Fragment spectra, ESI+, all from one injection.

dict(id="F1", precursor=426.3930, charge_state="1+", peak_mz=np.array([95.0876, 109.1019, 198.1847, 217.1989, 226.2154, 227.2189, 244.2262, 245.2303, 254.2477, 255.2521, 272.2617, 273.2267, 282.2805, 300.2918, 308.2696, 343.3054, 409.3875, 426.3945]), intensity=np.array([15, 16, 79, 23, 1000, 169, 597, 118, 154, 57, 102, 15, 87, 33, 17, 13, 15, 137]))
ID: Ion C26H52NO3+, likely [M+H]+ of C26H51NO3; structure open. Class: Fatty Acyls. Confidence 0.96. tR 8.7 min.
Fragment ions: 426.3945 = C26H52NO3+ (precursor) | 282.2805 = C18H36NO+ | 254.2477 = C16H32NO+ | 244.2262 = C14H30NO2+ | 226.2154 = C14H28NO+ | 198.1847 = C12H24NO+
Structure candidates for C26H51NO3 [M+H]+, most likely first: 2-(dodecanoylamino)ethyl dodecanoate, CCCCCCCCCCCC(=O)NCCOC(=O)CCCCCCCCCCC, p=14% | CCCCCCCCCCCC(=O)N(CCO)C(=O)CCCCCCCCCCC (in silico), p=8% | none of these, p=78%

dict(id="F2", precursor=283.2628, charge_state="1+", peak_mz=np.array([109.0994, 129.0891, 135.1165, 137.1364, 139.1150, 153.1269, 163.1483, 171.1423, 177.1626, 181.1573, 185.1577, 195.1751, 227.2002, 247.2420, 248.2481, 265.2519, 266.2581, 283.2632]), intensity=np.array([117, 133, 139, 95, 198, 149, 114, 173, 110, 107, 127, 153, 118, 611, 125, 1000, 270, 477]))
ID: Composition C18H35O2+; not identified further. Confidence 1.00. tR 7.8 min.
Fragment ions: 283.2632 = C18H35O2+ (precursor) | 265.2519 = C18H33O+ (loss of H2O) | 247.2420 = C18H31+ (loss of 2 H2O) | 227.2002 = C14H27O2+ (loss of C4H8) | 195.1751 = C13H23O+ (loss of C5H12O) | 153.1269 = C10H17O+ | 135.1165 = C10H15+

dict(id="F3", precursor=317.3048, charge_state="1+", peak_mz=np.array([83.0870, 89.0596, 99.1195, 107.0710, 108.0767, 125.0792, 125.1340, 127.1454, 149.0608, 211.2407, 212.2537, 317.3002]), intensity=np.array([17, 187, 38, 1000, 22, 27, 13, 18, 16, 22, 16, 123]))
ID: Ion C19H41O3+, likely [M+H]+ of C19H40O3; structure open. Confidence 0.98. tR 7.7 min.
Fragment ions: 107.0710 = C4H11O3+
Structure candidates for C19H40O3 [M+H]+, most likely first: 2-(2-pentadecoxyethoxy)ethanol, CCCCCCCCCCCCCCCOCCOCCO, p=50% | 2-[2-(3,7,11-trimethyldodecoxy)ethoxy]ethanol, CC(C)CCCC(C)CCCC(C)CCOCCOCCO, p=4% | none of these, p=46%

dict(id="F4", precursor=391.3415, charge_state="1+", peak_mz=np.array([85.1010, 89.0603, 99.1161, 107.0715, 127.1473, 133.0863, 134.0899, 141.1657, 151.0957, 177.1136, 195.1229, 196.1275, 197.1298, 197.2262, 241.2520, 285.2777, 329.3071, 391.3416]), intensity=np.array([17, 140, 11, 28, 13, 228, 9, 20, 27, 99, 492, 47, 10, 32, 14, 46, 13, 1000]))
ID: Composition C22H47O5+; not identified further. Class: Organooxygen compounds. Confidence 1.00. tR 7.4 min.
Fragment ions: 391.3416 = C22H47O5+ (precursor) | 285.2777 = C18H37O2+ | 197.2262 = C14H29+ | 195.1229 = C8H19O5+ | 151.0957 = C6H15O4+ | 107.0715 = C4H11O3+

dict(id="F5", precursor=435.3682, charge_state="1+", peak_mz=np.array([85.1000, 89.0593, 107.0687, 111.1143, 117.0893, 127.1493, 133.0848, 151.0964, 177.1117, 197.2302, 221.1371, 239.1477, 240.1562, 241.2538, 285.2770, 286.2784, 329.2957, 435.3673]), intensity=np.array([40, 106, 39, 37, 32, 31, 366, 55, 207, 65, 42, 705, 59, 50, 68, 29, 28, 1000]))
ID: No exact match. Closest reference: Laureth-5, CCCCCCCCCCCCOCCOCCOCCOCCOCCO ([M+H]+ 407.3367), shifted by +28.0313 (+C2H4). Ion C24H51O6+, neutral C24H50O6. Likely change: C2H4 more (chain two carbons longer, or two methyls). The scaffold is a hypothesis. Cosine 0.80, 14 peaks. tR 7.4 min.
Fragment ions: 435.3673 = C24H51O6+ (precursor) | 239.1477 = C10H23O6+ | 151.0964 = C6H15O4+ | 127.1493 = C9H19+ | 85.1000 = C6H13+

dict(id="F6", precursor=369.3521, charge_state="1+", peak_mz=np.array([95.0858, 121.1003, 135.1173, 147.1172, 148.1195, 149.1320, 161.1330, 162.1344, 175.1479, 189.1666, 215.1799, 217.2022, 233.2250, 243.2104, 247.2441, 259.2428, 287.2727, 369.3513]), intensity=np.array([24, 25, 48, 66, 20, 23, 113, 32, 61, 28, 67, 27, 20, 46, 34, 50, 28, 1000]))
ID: Composition C27H45+; not identified further. Class: Steroids and steroid derivatives. Confidence 1.00. tR 9.6 min.
Fragment ions: 369.3513 = C27H45+ (precursor) | 287.2727 = C21H35+ (loss of C6H10) | 259.2428 = C19H31+ | 247.2441 = C18H31+ | 243.2104 = C18H27+ | 233.2250 = C17H29+ | 215.1799 = C16H23+ | 175.1479 = C13H19+ | 161.1330 = C12H17+ | 149.1320 = C11H17+ | 147.1172 = C11H15+ | 135.1173 = C10H15+ | 121.1003 = C9H13+ | 95.0858 = C7H11+

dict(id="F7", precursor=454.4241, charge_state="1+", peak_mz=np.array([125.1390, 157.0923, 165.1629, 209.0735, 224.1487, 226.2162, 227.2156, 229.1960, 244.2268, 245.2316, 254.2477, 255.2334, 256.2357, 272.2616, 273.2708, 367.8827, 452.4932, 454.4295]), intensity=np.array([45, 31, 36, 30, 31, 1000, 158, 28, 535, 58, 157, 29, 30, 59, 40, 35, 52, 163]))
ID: Ion C28H56NO3+, likely [M+H]+ of C28H55NO3; structure open. Class: Fatty Acyls. Confidence 0.96. tR 9.1 min.
Fragment ions: 454.4295 = C28H56NO3+ (precursor) | 254.2477 = C16H32NO+ | 244.2268 = C14H30NO2+ | 226.2162 = C14H28NO+
Structure candidates for C28H55NO3 [M+H]+, most likely first: CCCCCCCCCCCCCC(=O)OCCNC(=O)CCCCCCCCCCC (in silico), p=16% | N-dodecanoyl-N-(2-hydroxyethyl)tetradecanamide, CCCCCCCCCCCCCC(=O)N(CCO)C(=O)CCCCCCCCCCC, p=4% | none of these, p=80%

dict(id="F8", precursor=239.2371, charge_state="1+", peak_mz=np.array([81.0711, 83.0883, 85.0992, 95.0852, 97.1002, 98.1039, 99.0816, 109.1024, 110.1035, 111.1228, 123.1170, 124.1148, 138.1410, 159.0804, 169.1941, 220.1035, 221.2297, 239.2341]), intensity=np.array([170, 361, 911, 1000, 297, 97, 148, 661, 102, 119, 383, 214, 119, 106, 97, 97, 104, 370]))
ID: Composition C16H31O+; not identified further. Confidence 1.00. tR 7.6 min.
Fragment ions: 169.1941 = C12H25+ (loss of C4H6O) | 123.1170 = C9H15+ | 109.1024 = C8H13+ | 99.0816 = C6H11O+ | 97.1002 = C7H13+ | 95.0852 = C7H11+ | 81.0711 = C6H9+

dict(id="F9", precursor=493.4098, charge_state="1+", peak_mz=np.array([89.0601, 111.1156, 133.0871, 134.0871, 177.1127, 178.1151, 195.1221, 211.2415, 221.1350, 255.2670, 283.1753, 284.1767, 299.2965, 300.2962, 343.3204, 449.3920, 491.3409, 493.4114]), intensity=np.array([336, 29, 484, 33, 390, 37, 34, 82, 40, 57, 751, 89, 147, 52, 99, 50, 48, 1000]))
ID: Ion C27H57O7+, likely [M+H]+ of C27H56O7; structure open. Class: Organooxygen compounds. Confidence 0.99. tR 7.6 min.
Fragment ions: 493.4114 = C27H57O7+ (precursor) | 343.3204 = C21H43O3+ | 299.2965 = C19H39O2+ | 283.1753 = C12H27O7+ | 255.2670 = C17H35O+ | 211.2415 = C15H31+ | 195.1221 = C8H19O5+
Structure candidates for C27H56O7 [M+H]+, most likely first: CCCCCCCCCCCCCCCOCCOCCOCCOCCOCCOCCO, p=45% | CC(C)CCCC(C)CCCC(C)CCOCCOCCOCCOCCOCCOCCO, p=4% | none of these, p=51%

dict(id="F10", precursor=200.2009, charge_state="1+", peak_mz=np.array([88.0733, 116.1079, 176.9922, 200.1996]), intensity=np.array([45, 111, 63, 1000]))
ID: Ion C12H26NO+, likely [M+H]+ of C12H25NO; structure open. Confidence 0.98. tR 8.7 min.
Fragment ions: 200.1996 = C12H26NO+ (precursor) | 116.1079 = C6H14NO+ (loss of C6H12)
Structure candidates for C12H25NO [M+H]+, most likely first: Dodecanamide, CCCCCCCCCCCC(N)=O, p=37% | N-(4-methylpentyl)hexanamide, CCCCCC(=O)NCCCC(C)C, p=15% | N-hexylhexanamide, CCCCCCNC(=O)CCCCC, p=4% | none of these, p=44%

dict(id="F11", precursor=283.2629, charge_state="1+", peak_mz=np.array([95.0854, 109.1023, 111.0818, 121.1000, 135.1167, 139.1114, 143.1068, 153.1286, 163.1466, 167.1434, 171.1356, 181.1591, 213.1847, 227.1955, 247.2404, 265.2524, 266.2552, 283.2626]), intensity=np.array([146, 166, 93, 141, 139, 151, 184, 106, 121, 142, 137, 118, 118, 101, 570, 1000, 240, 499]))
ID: Composition C18H35O2+; not identified further. Confidence 1.00. tR 7.7 min.
Fragment ions: 283.2626 = C18H35O2+ (precursor) | 265.2524 = C18H33O+ (loss of H2O) | 247.2404 = C18H31+ (loss of 2 H2O) | 213.1847 = C13H25O2+ (loss of C5H10) | 181.1591 = C12H21O+ | 167.1434 = C11H19O+ | 153.1286 = C10H17O+ | 143.1068 = C8H15O2+ | 139.1114 = C9H15O+ | 135.1167 = C10H15+ | 121.1000 = C9H13+ | 111.0818 = C7H11O+ | 109.1023 = C8H13+ | 95.0854 = C7H11+

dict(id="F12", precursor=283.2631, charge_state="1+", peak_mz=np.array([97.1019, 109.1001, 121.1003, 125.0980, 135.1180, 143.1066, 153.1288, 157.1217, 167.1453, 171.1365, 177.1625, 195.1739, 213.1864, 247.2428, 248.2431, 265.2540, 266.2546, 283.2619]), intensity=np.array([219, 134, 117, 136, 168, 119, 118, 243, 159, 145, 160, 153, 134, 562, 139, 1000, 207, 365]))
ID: Composition C18H35O2+; not identified further. Confidence 1.00. tR 7.7 min.
Fragment ions: 283.2619 = C18H35O2+ (precursor) | 265.2540 = C18H33O+ (loss of H2O) | 247.2428 = C18H31+ (loss of 2 H2O) | 213.1864 = C13H25O2+ (loss of C5H10) | 195.1739 = C13H23O+ (loss of C5H12O) | 157.1217 = C9H17O2+ | 153.1288 = C10H17O+ | 143.1066 = C8H15O2+ | 135.1180 = C10H15+ | 121.1003 = C9H13+ | 109.1001 = C8H13+ | 97.1019 = C7H13+

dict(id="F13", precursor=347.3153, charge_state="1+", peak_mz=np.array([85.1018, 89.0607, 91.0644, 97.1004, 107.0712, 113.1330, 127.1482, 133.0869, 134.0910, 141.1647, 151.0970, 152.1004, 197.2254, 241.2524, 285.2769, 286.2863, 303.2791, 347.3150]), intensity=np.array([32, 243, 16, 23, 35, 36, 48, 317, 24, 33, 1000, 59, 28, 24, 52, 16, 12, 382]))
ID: Composition C20H43O4+; not identified further. Class: Organooxygen compounds. Confidence 1.00. tR 7.4 min.
Fragment ions: 347.3150 = C20H43O4+ (precursor) | 285.2769 = C18H37O2+ (loss of C2H6O2) | 151.0970 = C6H15O4+ | 127.1482 = C9H19+

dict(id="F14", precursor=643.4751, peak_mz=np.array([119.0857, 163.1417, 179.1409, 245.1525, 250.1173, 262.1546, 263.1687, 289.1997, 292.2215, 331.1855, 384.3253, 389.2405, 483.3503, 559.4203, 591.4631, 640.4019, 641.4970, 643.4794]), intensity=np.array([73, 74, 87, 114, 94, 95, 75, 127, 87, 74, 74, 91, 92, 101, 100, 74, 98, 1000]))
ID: No annotation. tR 8.6 min.

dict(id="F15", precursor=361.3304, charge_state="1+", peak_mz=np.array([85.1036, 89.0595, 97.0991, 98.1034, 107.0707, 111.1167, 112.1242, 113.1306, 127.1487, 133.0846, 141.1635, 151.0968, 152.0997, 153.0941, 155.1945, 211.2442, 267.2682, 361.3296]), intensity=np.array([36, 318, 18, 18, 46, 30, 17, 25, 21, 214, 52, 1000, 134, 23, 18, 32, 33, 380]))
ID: Composition C21H45O4+; not identified further. Possibly formed in the source. Confidence 1.00. tR 7.7 min.
Fragment ions: 361.3296 = C21H45O4+ (precursor) | 151.0968 = C6H15O4+ | 141.1635 = C10H21+ | 107.0707 = C4H11O3+

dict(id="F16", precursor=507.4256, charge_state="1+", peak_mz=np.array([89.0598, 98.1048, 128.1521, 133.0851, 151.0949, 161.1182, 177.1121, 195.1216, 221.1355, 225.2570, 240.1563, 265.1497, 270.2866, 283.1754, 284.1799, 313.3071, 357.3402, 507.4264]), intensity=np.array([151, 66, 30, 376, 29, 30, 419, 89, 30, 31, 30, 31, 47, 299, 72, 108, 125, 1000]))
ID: Ion C28H59O7+, likely [M+H]+ of C28H58O7; structure open. Class: Organooxygen compounds. Confidence 0.90. tR 8.0 min.
Fragment ions: 507.4264 = C28H59O7+ (precursor) | 283.1754 = C12H27O7+ | 225.2570 = C16H33+ | 195.1216 = C8H19O5+ | 161.1182 = C8H17O3+
Structure candidates for C28H58O7 [M+H]+, most likely first: CCCCCCCCCCCCCCCCOCCOCCOCCOCCOCCOCCO, p=38% | none of these, p=62%

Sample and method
Species: Homo sapiens
MS platform: maXis
Preparation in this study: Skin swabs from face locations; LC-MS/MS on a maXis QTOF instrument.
Material: facial skin swab
Time: day 14, 88 hours after use
Treatment: Colgate facial cleanser
Dataset: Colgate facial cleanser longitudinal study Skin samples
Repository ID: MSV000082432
